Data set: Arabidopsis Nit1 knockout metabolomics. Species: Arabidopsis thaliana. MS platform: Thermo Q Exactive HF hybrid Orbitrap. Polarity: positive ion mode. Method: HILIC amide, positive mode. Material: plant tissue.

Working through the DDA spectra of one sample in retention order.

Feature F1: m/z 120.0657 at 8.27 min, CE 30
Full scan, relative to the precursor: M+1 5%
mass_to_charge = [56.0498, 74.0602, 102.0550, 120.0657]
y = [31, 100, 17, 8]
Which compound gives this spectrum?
Fragment formulas: 74.0602 C3H8NO+, 56.0498 C3H6N+. Composition C4H10NO3+; not identified further. Likely class: Carboxylic acids and derivatives. (p = 1.00)

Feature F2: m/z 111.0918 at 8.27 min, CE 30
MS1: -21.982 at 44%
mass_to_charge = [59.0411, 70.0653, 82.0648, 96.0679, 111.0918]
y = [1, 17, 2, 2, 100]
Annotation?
Composition C6H11N2+; not identified further. (p = 0.99)

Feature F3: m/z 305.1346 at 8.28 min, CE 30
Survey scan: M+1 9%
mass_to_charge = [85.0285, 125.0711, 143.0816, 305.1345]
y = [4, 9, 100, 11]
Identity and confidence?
Likely formula C12H20N2O7 ([M+H]+, ion C12H21N2O7+). (p = 0.99)
